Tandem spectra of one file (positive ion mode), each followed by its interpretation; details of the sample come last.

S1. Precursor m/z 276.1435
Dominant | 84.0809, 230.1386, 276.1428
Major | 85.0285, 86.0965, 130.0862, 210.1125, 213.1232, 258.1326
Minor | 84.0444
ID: Ion formula C12H22NO6+; adduct and structure open. tR 23 s.
Peaks:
84.0444: C4H6NO+
84.0809: C5H10N+
85.0285: C4H5O2+
86.0965: C5H12N+
130.0862: C6H12NO2+
210.1125: C11H16NO3+
230.1386: C11H20NO4+
258.1326: C12H20NO5+
276.1428: C12H22NO6+ precursor

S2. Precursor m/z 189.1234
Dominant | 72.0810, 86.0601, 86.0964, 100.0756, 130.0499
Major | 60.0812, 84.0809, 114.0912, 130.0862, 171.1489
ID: Likely formula C8H16N2O3 ([M+H]+, ion C8H17N2O3+). tR 24 s.
Peaks:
60.0812: C3H10N+
72.0810: C4H10N+
84.0809: C5H10N+
86.0601: C4H8NO+
86.0964: C5H12N+
100.0756: C5H10NO+
114.0912: C6H12NO+
130.0499: C5H8NO3+
130.0862: C6H12NO2+
Possible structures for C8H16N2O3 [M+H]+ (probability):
N-alpha-acetyllysine, CC(=O)NC(CCCCN)C(=O)O (20%)
not listed (80%)

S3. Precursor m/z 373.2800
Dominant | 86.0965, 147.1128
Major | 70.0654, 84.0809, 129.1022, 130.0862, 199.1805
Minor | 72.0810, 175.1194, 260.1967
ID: [M+H]+ of isoleucylisoleucyllysine (C18H36N4O4); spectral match. C(C)(CC)C(N)C(=O)NC(C(=O)NC(CCCCN)C(=O)O)C(C)CC Regioisomers cannot be ruled out by MS2. Compound class: Organic Polymers / Polypeptides. tR 25 s.
Peaks:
70.0654: C4H8N+
72.0810: C4H10N+
84.0809: C5H10N+
86.0965: C5H12N+
129.1022: C6H13N2O+
130.0862: C6H12NO2+
147.1128: C6H15N2O2+
199.1805: C11H23N2O+
260.1967: C12H26N3O3+

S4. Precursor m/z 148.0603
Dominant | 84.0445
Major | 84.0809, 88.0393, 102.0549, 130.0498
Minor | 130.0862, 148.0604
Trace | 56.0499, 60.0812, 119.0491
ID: Level 3: C5H9NO4 | [M+H]+ | glutamic acid or isomer | NC(CCC(=O)O)C(=O)O. Belongs to Carboxylic acids and derivatives. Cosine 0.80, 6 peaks. tR 25 s.
Peaks:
56.0499: C3H6N+
84.0445: C4H6NO+
102.0549: C4H8NO2+
130.0498: C5H8NO3+
148.0604: C5H10NO4+ precursor

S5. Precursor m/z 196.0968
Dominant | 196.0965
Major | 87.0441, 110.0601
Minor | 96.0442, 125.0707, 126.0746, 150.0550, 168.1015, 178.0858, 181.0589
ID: Ion formula C10H14NO3+; adduct and structure open. tR 25 s.
Peaks:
87.0441: C4H7O2+
96.0442: C5H6NO+
110.0601: C6H8NO+
150.0550: C8H8NO2+
168.1015: C9H14NO2+
178.0858: C10H12NO2+
196.0965: C10H14NO3+ precursor

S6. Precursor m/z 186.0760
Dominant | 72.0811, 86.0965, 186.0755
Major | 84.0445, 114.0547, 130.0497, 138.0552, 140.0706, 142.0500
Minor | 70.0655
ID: Ion formula C8H12NO4+; adduct and structure open. tR 27 s.
Peaks:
70.0655: C4H8N+
72.0811: C4H10N+
84.0445: C4H6NO+
86.0965: C5H12N+
114.0547: C5H8NO2+
130.0497: C5H8NO3+
138.0552: C7H8NO2+
140.0706: C7H10NO2+
142.0500: C6H8NO3+
186.0755: C8H12NO4+ precursor

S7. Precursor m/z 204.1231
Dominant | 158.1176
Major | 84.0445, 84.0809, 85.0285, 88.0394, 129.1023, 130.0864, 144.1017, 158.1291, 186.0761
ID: Ion formula C9H18NO4+; adduct and structure open. Class: Carboxylic acids and derivatives. tR 27 s.
Peaks:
84.0445: C4H6NO+
84.0809: C5H10N+
85.0285: C4H5O2+
88.0394: C3H6NO2+
130.0864: C6H12NO2+
144.1017: C7H14NO2+
158.1176: C8H16NO2+

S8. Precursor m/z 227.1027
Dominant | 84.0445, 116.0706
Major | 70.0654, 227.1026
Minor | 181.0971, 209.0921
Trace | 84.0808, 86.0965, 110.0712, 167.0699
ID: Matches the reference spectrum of PyroGlu-Pro. Formula C10H14N2O4, ion [M+H]+, structure O=C1CCC(C(=O)N2CCCC2C(=O)O)N1. No standard was run, so an isomer is possible. Class: Carboxylic acids and derivatives. tR 29 s.
Peaks:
70.0654: C4H8N+ pyrrolinium (proline/pyrrolidine immonium)
84.0445: C4H6NO+ (piece *C1CCC(=O)N1)
84.0808: C5H10N+
86.0965: C5H12N+
116.0706: C5H10NO2+
167.0699: C9H11O3+
181.0971: C9H13N2O2+
209.0921: C10H13N2O3+
227.1026: C10H15N2O4+ precursor

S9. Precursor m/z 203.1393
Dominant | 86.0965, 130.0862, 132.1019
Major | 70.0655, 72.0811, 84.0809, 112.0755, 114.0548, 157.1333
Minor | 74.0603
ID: Likely formula C9H18N2O3 ([M+H]+, ion C9H19N2O3+). Class: Carboxylic acids and derivatives. tR 31 s.
Peaks:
70.0655: C4H8N+
72.0811: C4H10N+
74.0603: C3H8NO+
84.0809: C5H10N+
86.0965: C5H12N+
112.0755: C6H10NO+
114.0548: C5H8NO2+
130.0862: C6H12NO2+
132.1019: C6H14NO2+
157.1333: C8H17N2O+

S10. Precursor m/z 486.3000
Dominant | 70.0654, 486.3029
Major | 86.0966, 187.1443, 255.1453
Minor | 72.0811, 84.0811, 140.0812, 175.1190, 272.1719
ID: Likely formula C21H39N7O6 ([M+H]+, ion C21H40N7O6+). Class: Polypeptides. tR 32 s.
Peaks:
70.0654: C4H8N+
72.0811: C4H10N+
84.0811: C5H10N+
86.0966: C5H12N+
140.0812: C6H10N3O+
175.1190: C6H15N4O2+
187.1443: C9H19N2O2+
255.1453: C11H19N4O3+
272.1719: C11H22N5O3+
486.3029: C21H40N7O6+ precursor

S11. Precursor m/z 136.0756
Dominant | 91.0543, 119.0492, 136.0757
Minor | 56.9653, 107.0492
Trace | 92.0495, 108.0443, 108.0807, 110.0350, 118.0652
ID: Ion formula C8H10NO+; adduct and structure open. tR 32 s.
Peaks:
91.0543: C7H7+
92.0495: C6H6N+
107.0492: C7H7O+
108.0807: C7H10N+
118.0652: C8H8N+
119.0492: C8H7O+
136.0757: C8H10NO+ precursor

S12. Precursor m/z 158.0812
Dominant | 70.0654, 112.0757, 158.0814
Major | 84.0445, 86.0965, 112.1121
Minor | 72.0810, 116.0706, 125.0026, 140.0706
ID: Ion formula C7H12NO3+; adduct and structure open. tR 33 s.
Peaks:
70.0654: C4H8N+
72.0810: C4H10N+
84.0445: C4H6NO+
86.0965: C5H12N+
112.0757: C6H10NO+
116.0706: C5H10NO2+
140.0706: C7H10NO2+
158.0814: C7H12NO3+ precursor
Possible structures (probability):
2-(ethylamino)pentanedioic acid, CCNC(CCC(=O)O)C(=O)O as [M+H-H2O]+ (10%)
1-ethyl-5-oxopyrrolidine-2-carboxylic acid, CCN1C(=O)CCC1C(=O)O as [M+H]+ (6%)
not listed (84%)

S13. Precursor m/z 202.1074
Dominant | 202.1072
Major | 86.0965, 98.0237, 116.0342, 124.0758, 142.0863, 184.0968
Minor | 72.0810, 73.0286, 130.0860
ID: Ion formula C9H16NO4+; adduct and structure open. Class: Organooxygen compounds. tR 33 s.
Peaks:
72.0810: C4H10N+
73.0286: C3H5O2+
86.0965: C5H12N+
98.0237: C4H4NO2+
116.0342: C4H6NO3+
124.0758: C7H10NO+
130.0860: C6H12NO2+
142.0863: C7H12NO2+
184.0968: C9H14NO3+
202.1072: C9H16NO4+ precursor

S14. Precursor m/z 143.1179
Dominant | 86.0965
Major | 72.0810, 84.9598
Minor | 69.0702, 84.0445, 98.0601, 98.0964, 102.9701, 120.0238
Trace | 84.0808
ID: Ion formula C7H15N2O+; adduct and structure open. Class: Carboxylic acids and derivatives. tR 34 s.
Peaks:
69.0702: C5H9+
72.0810: C4H10N+
84.0445: C4H6NO+
84.0808: C5H10N+
86.0965: C5H12N+
98.0601: C5H8NO+
98.0964: C6H12N+

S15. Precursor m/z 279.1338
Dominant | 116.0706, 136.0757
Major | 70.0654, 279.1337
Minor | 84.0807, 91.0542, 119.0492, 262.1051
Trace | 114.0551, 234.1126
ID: Putatively tyrosyl-proline (C14H18N2O4, [M+H]+): NC(Cc1ccc(O)cc1)C(=O)N1CCCC1C(=O)O. Compound class: Carboxylic acids and derivatives. tR 35 s.
Peaks:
70.0654: C4H8N+ pyrrolinium (proline/pyrrolidine immonium)
84.0807: C5H10N+
91.0542: C7H7+ benzyl/tropylium
114.0551: C5H8NO2+ (piece *N1CCCC1C(=O)O)
116.0706: C5H10NO2+ (piece *N1CCCC1C(=O)O)
119.0492: C8H7O+
136.0757: C8H10NO+ tyrosine immonium
234.1126: C13H16NO3+
279.1337: C14H19N2O4+ precursor

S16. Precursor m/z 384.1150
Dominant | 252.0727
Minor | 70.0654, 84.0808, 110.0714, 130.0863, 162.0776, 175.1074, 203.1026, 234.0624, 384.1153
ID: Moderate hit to S-N6-succinyladenosine, O=C(O)CC(Nc1ncnc2c1ncn2C1OC(CO)C(O)C1O)C(=O)O; C14H17N5O8 as [M+H]+. The formula is firmer than the structure. Compound class: Purine nucleosides. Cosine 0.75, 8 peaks. tR 35 s.
Peaks:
162.0776: C7H8N5+
234.0624: C9H8N5O3+
252.0727: C9H10N5O4+
384.1153: C14H18N5O8+ precursor

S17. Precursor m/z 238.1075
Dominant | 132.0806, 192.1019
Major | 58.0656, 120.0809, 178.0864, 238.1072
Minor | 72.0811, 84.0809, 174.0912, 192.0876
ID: Likely formula C12H15NO4 ([M+H]+, ion C12H16NO4+). Class: Carboxylic acids and derivatives. tR 37 s.
Peaks:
58.0656: C3H8N+
72.0811: C4H10N+
84.0809: C5H10N+
120.0809: C8H10N+
132.0806: C9H10N+
174.0912: C11H12NO+
178.0864: C10H12NO2+
192.1019: C11H14NO2+
238.1072: C12H16NO4+ precursor
Possible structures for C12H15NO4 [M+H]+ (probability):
2-(2-carboxyethylamino)-3-phenylpropanoic acid, O=C(O)CCNC(Cc1ccccc1)C(=O)O (in silico) (22%)
not listed (78%)

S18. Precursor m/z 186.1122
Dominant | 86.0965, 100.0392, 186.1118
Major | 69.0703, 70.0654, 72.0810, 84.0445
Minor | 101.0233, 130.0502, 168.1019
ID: Ion formula C9H16NO3+; adduct and structure open. tR 37 s.
Peaks:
69.0703: C5H9+
70.0654: C4H8N+
72.0810: C4H10N+
84.0445: C4H6NO+
86.0965: C5H12N+
100.0392: C4H6NO2+
101.0233: C4H5O3+
130.0502: C5H8NO3+
168.1019: C9H14NO2+
186.1118: C9H16NO3+ precursor

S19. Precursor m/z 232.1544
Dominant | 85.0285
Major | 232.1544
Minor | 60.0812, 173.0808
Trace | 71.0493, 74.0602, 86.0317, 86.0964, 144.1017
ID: Lipid CAR 4:0 (C11H22NO4, [M]+), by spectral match. Class: acylcarnitine. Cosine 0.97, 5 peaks. tR 38 s.
Peaks:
60.0812: C3H10N+
71.0493: C4H7O+
85.0285: C4H5O2+
144.1017: C7H14NO2+
173.0808: C8H13O4+
232.1544: C11H22NO4+ precursor

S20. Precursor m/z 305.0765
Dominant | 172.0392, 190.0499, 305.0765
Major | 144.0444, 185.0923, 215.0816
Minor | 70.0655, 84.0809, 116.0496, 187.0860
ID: Likely formula C14H12N2O6 ([M+H]+, ion C14H13N2O6+). Class: Carboxylic acids and derivatives. tR 38 s.
Peaks:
70.0655: C4H8N+
116.0496: C8H6N+
144.0444: C9H6NO+
172.0392: C10H6NO2+
187.0860: C11H11N2O+
190.0499: C10H8NO3+
215.0816: C12H11N2O2+
305.0765: C14H13N2O6+ precursor
Possible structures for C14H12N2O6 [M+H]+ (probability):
2-(2-oxo-1,2-dihydroquinoline-4-carboxamido)succinic acid, O=C(O)CC(NC(=O)c1cc(O)nc2ccccc12)C(=O)O (18%)
not listed (82%)

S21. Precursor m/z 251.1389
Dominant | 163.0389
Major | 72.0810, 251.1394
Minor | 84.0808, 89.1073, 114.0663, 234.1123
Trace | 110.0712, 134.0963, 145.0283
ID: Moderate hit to Caffeoyl putrescin, Oc1cc(C=CC(=O)NCCCCN)ccc1O; C13H18N2O3 as [M+H]+. The formula is firmer than the structure. Class: Phenylpropanoids and polyketides / Cinnamic acids and derivatives. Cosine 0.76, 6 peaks. tR 39 s.
Peaks:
72.0810: C4H10N+
89.1073: C4H13N2+
163.0389: C9H7O3+
234.1123: C13H16NO3+
251.1394: C13H19N2O3+ precursor

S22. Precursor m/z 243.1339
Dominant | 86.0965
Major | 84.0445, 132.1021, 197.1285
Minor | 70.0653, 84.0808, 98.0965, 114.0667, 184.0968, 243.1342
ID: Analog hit: Pyroglutamylvaline | CC(C)C(NC(=O)C1CCC(=O)N1)C(=O)O | [M+H]+ | delta +14.0157 | +CH2. 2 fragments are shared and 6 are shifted. Ion C11H19N2O4+, neutral C11H18N2O4. Reads as one more CH2 (methylated form or homolog). The formula is firmer than the structure. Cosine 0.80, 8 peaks. tR 41 s.
Peaks:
70.0653: C4H8N+
84.0445: C4H6NO+
84.0808: C5H10N+
86.0965: C5H12N+
132.1021: C6H14NO2+
197.1285: C10H17N2O2+
243.1342: C11H19N2O4+ precursor

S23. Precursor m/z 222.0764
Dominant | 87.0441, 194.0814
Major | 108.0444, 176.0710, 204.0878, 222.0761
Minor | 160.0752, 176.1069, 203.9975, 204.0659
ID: Ion formula C11H12NO4+; adduct and structure open. tR 43 s.
Peaks:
87.0441: C4H7O2+
108.0444: C6H6NO+
160.0752: C10H10NO+
176.0710: C10H10NO2+
194.0814: C10H12NO3+
204.0659: C11H10NO3+
222.0761: C11H12NO4+ precursor

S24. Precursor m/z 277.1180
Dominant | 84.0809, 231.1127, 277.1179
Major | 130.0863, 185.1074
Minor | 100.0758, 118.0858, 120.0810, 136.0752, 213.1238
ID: Likely formula C14H16N2O4 ([M+H]+, ion C14H17N2O4+). tR 43 s.
Peaks:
84.0809: C5H10N+
100.0758: C5H10NO+
118.0858: C5H12NO2+
120.0810: C8H10N+
130.0863: C6H12NO2+
136.0752: C8H10NO+
185.1074: C12H13N2+
231.1127: C13H15N2O2+
277.1179: C14H17N2O4+ precursor

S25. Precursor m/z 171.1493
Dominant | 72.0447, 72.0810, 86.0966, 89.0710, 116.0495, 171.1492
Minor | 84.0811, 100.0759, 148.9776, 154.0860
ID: Likely formula C9H18N2O ([M+H]+, ion C9H19N2O+). tR 44 s.
Peaks:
72.0447: C3H6NO+
72.0810: C4H10N+
84.0811: C5H10N+
86.0966: C5H12N+
89.0710: C3H9N2O+
100.0759: C5H10NO+
171.1492: C9H19N2O+ precursor
Possible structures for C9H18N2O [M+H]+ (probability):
3-Cyclohexyl-1,1-dimethylurea, CN(C)C(=O)NC1CCCCC1 (17%)
not listed (83%)

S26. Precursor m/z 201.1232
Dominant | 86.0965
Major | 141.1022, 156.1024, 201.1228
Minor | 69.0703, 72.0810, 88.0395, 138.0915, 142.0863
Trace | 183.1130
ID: Best ion formula, uncertain: C9H17N2O3+. tR 45 s.
Peaks:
69.0703: C5H9+
72.0810: C4H10N+
86.0965: C5H12N+
88.0395: C3H6NO2+
138.0915: C8H12NO+
141.1022: C7H13N2O+
142.0863: C7H12NO2+
156.1024: C8H14NO2+
183.1130: C9H15N2O2+
201.1228: C9H17N2O3+ precursor

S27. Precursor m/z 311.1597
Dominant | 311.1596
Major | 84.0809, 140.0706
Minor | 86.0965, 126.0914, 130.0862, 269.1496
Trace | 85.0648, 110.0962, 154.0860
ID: Likely formula C15H22N2O5 ([M+H]+, ion C15H23N2O5+). Class: Carboxylic acids and derivatives. tR 48 s.
Peaks:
84.0809: C5H10N+
85.0648: C5H9O+
86.0965: C5H12N+
110.0962: C7H12N+
126.0914: C7H12NO+
130.0862: C6H12NO2+
140.0706: C7H10NO2+
154.0860: C8H12NO2+
269.1496: C13H21N2O4+
311.1596: C15H23N2O5+ precursor
Possible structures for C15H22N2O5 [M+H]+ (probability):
COc1cn(CCCCC(NC(C)=O)C(=O)O)c(C)cc1=O (in silico) (7%)
CCc1c(O)c(=O)ccn1CCCCC(NC(C)=O)C(=O)O (in silico) (3%)
not listed (90%)

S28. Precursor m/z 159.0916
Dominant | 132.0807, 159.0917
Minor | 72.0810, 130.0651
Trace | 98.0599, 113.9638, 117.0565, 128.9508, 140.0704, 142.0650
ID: Ion formula C10H11N2+; adduct and structure open. tR 54 s.
Peaks:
130.0651: C9H8N+
132.0807: C9H10N+
142.0650: C10H8N+
159.0917: C10H11N2+ precursor

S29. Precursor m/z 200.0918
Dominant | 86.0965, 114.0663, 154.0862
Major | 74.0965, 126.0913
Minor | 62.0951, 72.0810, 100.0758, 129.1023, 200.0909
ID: Ion formula C9H14NO4+; adduct and structure open. tR 55 s.
Peaks:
72.0810: C4H10N+
86.0965: C5H12N+
100.0758: C5H10NO+
126.0913: C7H12NO+
154.0862: C8H12NO2+
200.0909: C9H14NO4+ precursor

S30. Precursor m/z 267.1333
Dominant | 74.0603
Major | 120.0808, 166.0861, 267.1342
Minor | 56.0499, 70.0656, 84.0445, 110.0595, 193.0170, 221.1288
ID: [M+H]+ of H-Thr-Phe-OH (C13H18N2O4); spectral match. CC(O)C(N)C(=O)NC(Cc1ccccc1)C(=O)O. Belongs to Carboxylic acids and derivatives. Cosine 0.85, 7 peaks. tR 58 s.
Peaks:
56.0499: C3H6N+
70.0656: C4H8N+
74.0603: C3H8NO+
84.0445: C4H6NO+
120.0808: C8H10N+ phenylalanine immonium
166.0861: C9H12NO2+ (piece *NC(Cc1ccccc1)C(=O)O)
221.1288: C12H17N2O2+
267.1342: C13H19N2O4+ precursor

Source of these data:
Organism or sample type: Mus musculus
Mass spectrometer: Q Exactive
Strain: C57BL/6N
Social defeat: SHC
Setting: normal light:dark cycle
Time: day -1
Treatment: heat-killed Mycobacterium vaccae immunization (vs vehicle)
Material: feces
Latitude and longitude as deposited: 40.10 N, 107.25 W
Method: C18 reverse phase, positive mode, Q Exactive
Data set: ONR Primary - Stool
